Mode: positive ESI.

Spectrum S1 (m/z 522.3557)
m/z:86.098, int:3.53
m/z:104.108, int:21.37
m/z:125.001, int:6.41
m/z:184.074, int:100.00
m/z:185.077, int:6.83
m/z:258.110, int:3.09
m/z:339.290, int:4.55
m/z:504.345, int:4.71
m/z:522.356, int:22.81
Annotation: LPC 18:1, C26H52NO7P, [M+H]+; lysophosphatidylcholine by its class-specific fragments. Elutes at 432 s.
Peak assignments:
  522.356: C26H53NO7P+ precursor
  504.345: C26H51NO6P+ loss of H2O
  339.290: C21H39O3+ loss of C5H14NO4P
  184.074: C5H15NO4P+
  125.001: C2H6O4P+
  104.108: C5H14NO+

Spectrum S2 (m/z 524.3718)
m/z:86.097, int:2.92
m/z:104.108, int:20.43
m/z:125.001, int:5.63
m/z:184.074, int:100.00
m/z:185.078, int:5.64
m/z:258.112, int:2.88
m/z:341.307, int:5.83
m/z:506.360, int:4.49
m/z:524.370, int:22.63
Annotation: [M+H]+ of LPC 18:0, C26H54NO7P (rule-based lipid annotation). Elutes at 460 s.
Peak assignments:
  524.370: C26H55NO7P+ precursor
  506.360: C26H53NO6P+ loss of H2O
  341.307: C21H41O3+ loss of C5H14NO4P
  184.074: C5H15NO4P+
  125.001: C2H6O4P+
  104.108: C5H14NO+

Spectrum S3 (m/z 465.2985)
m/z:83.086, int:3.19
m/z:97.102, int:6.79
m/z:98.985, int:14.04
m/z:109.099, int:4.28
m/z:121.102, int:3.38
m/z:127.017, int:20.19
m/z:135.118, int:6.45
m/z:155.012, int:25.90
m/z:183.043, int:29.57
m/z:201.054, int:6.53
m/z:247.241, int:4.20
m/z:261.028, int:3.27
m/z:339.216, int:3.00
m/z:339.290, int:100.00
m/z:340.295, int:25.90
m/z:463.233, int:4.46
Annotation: Ion C23H46O7P+, likely [M+H]+ of C23H45O7P; structure open. Class: Glycerophospholipids. Elutes at 483 s.
Peak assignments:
  339.290: C21H39O3+ loss of C2H7O4P
  201.054: C5H14O6P+
  183.043: C5H12O5P+
  155.012: C3H8O5P+
  135.118: C10H15+
  127.017: C2H8O4P+
  98.985: H4O4P+
  97.102: C7H13+
Ranked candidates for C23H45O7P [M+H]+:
  CCCCCCCCC=CCCCCCCCC(=O)OCC(O)COP(=O)(O)OCC: 48%
  CCCCCCCCC=CCCCCCCCC(=O)OCC(O)COP(=O)(OC)OC: 19%
  something else: 33%

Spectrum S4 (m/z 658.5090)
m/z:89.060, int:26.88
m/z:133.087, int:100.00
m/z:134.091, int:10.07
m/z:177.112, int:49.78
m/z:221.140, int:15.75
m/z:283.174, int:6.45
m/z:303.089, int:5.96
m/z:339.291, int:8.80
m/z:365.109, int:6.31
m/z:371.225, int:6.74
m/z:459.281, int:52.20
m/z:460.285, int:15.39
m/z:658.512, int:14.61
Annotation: Ion C33H72NO11+, likely [M+NH4]+ of C33H68O11; structure open. Class: Organooxygen compounds. Elutes at 487 s.
Peak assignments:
  658.512: C33H72NO11+ precursor
  459.281: C20H43O11+ loss of C13H29N
  339.291: C21H39O3+
  221.140: C10H21O5+
  177.112: C8H17O4+
  133.087: C6H13O3+
  89.060: C4H9O2+
Ranked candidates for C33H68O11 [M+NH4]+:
  CCCCCCCCCCCC(C)OCCOCCOCCOCCOCCOCCOCCOCCOCCOCCO: 13%
  C13-Alcohol-10-ethoxylate, CCCCCCCCCCCCCOCCOCCOCCOCCOCCOCCOCCOCCOCCOCCO: 11%
  something else: 76%

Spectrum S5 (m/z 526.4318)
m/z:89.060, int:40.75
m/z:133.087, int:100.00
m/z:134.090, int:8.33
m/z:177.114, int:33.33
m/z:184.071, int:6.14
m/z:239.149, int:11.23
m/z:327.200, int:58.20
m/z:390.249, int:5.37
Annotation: Ion C27H60NO8+, likely [M+NH4]+ of C27H56O8; structure open. Class: Organooxygen compounds. Elutes at 490 s.
Peak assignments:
  239.149: C10H23O6+
Ranked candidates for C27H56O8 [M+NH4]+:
  CCCCCCCCCCCCCOCCOCCOCCOCCOCCOCCOCCO: 19%
  CCCCCCCCCCCC(C)OCCOCCOCCOCCOCCOCCOCCO (in silico): 10%
  something else: 71%

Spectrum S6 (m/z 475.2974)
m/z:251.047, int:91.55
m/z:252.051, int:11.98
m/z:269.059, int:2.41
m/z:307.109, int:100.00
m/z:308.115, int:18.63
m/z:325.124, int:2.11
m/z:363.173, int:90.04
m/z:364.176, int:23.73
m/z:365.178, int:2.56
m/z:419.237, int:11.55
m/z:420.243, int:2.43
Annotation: Ion C28H44O4P+, likely [M+H]+ of C28H43O4P; structure open. Class: Organic phosphoric acids and derivatives. Elutes at 500 s.
Peak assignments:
  419.237: C24H36O4P+ loss of C4H8
  363.173: C20H28O4P+ loss of C8H16
  307.109: C16H20O4P+ loss of C12H24
  251.047: C12H12O4P+
Ranked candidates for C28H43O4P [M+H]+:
  bis(2,4-ditert-butylphenyl) hydrogen phosphate, CC(C)(C)c1ccc(OP(=O)(O)Oc2ccc(C(C)(C)C)cc2C(C)(C)C)c(C(C)(C)C)c1: 30%
  bis(2,6-ditert-butylphenyl) hydrogen phosphate, CC(C)(C)c1cccc(C(C)(C)C)c1OP(=O)(O)Oc1c(C(C)(C)C)cccc1C(C)(C)C: 7%
  CC(C)(C)CC(C)(C)c1ccc(OP(=O)(O)Oc2ccc(C(C)(C)CC(C)(C)C)cc2)cc1: 4%
  bis(3,5-ditert-butylphenyl) hydrogen phosphate, CC(C)(C)c1cc(OP(=O)(O)Oc2cc(C(C)(C)C)cc(C(C)(C)C)c2)cc(C(C)(C)C)c1: 3%
  something else: 56%

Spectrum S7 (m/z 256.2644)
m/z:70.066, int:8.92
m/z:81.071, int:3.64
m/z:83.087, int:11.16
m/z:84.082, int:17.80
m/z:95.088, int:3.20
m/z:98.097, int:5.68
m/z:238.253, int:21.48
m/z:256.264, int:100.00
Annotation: Ion C16H34NO+, likely [M+H]+ of C16H33NO; structure open. Elutes at 552 s.
Peak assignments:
  256.264: C16H34NO+ precursor
  238.253: C16H32N+ loss of H2O
  98.097: C6H12N+ loss of C10H22O
  84.082: C5H10N+ loss of C11H24O
  70.066: C4H8N+ loss of C12H26O

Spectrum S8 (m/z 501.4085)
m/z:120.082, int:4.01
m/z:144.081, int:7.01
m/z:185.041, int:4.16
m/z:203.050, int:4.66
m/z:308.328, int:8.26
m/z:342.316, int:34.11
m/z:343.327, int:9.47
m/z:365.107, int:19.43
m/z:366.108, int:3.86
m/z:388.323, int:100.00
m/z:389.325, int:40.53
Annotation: Unassigned. Elutes at 563 s.

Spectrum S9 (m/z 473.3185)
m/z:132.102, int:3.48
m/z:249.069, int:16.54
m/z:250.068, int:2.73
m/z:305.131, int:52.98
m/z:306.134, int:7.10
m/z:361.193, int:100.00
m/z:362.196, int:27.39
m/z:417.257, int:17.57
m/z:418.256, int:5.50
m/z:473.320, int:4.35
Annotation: Ion C29H46O3P+, likely [M+H]+ of C29H45O3P; structure open. Class: Benzene and substituted derivatives. Elutes at 590 s.
Peak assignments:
  473.320: C29H46O3P+ precursor
  417.257: C25H38O3P+ loss of C4H8
  361.193: C21H30O3P+ loss of C8H16
  305.131: C17H22O3P+ loss of C12H24
  249.069: C13H14O3P+
Ranked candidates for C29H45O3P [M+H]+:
  CC(C)(C)c1ccc(OP(C)(=O)Oc2ccc(C(C)(C)C)cc2C(C)(C)C)c(C(C)(C)C)c1: 25%
  bis(2,4-ditert-butylphenyl) methyl phosphite, COP(Oc1ccc(C(C)(C)C)cc1C(C)(C)C)Oc1ccc(C(C)(C)C)cc1C(C)(C)C: 14%
  Cc1cc(C(C)(C)C)c(OP(O)Oc2ccc(C(C)(C)C)cc2C(C)(C)C)c(C(C)(C)C)c1: 11%
  something else: 50%

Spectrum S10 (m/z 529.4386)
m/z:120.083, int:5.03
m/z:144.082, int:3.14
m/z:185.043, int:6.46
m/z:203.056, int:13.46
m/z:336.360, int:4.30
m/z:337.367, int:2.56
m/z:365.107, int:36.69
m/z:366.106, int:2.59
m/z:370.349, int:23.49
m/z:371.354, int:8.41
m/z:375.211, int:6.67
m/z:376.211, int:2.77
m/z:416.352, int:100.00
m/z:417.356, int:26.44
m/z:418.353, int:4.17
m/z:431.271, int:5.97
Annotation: Unassigned. Elutes at 602 s.

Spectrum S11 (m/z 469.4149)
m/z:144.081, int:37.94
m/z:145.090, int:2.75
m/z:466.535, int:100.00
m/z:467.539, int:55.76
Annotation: No confident match or formula. Elutes at 628 s.

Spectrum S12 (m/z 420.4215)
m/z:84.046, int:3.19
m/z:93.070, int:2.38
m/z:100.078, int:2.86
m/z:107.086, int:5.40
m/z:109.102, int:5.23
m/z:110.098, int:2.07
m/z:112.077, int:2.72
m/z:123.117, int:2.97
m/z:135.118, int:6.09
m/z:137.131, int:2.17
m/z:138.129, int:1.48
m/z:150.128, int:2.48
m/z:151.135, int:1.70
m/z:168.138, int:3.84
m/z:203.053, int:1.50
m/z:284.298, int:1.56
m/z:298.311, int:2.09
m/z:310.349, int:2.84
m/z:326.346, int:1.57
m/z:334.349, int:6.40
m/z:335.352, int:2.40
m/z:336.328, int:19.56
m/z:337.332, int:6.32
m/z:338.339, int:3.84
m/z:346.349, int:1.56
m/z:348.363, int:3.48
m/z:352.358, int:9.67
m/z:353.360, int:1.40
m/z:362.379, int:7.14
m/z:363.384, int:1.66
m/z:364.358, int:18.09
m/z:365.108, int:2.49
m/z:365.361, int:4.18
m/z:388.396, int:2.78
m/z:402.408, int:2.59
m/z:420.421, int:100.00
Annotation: Level 4: C28H53NO | [M+H]+. Elutes at 642 s.
Peak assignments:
  420.421: C28H54NO+ precursor
  388.396: C27H50N+ loss of CH4O
  364.358: C24H46NO+ loss of C4H8
  362.379: C25H48N+ loss of C3H6O
  352.358: C23H46NO+ loss of C5H8
  348.363: C24H46N+ loss of C4H8O
  346.349: C24H44N+ loss of C4H10O
  336.328: C22H42NO+ loss of C6H12
  334.349: C23H44N+ loss of C5H10O
  310.349: C21H44N+ loss of C7H10O
  298.311: C19H40NO+ loss of C9H14
  168.138: C10H18NO+
  150.128: C10H16N+
  135.118: C10H15+
  123.117: C9H15+
  112.077: C6H10NO+
  109.102: C8H13+
  107.086: C8H11+
  93.070: C7H9+
  84.046: C4H6NO+

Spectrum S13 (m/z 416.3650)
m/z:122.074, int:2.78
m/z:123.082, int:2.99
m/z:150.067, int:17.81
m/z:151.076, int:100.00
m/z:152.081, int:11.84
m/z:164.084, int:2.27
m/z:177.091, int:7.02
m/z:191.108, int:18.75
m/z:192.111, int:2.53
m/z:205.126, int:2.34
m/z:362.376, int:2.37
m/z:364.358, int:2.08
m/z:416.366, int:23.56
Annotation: Unknown. Elutes at 652 s.

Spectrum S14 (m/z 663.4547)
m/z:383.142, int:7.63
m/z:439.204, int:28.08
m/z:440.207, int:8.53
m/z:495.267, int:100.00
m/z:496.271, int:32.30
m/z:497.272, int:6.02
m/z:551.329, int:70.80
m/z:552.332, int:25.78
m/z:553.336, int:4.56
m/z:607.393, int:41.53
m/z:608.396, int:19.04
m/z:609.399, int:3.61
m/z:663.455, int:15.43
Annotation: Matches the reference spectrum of Tris(2,4-di-tert-butylphenyl)phosphate. Formula C42H63O4P, ion [M+H]+, structure CC(C)(C)c1ccc(OP(=O)(Oc2ccc(C(C)(C)C)cc2C(C)(C)C)Oc2ccc(C(C)(C)C)cc2C(C)(C)C)c(C(C)(C)C)c1. Class: Organic acids and derivatives / Organic phosphoric acids and derivatives. Elutes at 709 s.
Peak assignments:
  663.455: C42H64O4P+ precursor
  607.393: C38H56O4P+ loss of C4H8
  551.329: C34H48O4P+ loss of C8H16
  495.267: C30H40O4P+ loss of C12H24
  439.204: C26H32O4P+
  383.142: C22H24O4P+

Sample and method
Source given for the study: food metagenome
Acquired on: maXis
Sample metadata: material: beverage; extract: ethanol-water; method: C18 reverse phase, positive ESI, maXis Impact HD
Title: GFOP - Food - Plate1-26;28
Tags: Food, Global FoodOmics, GFOP, Beverage
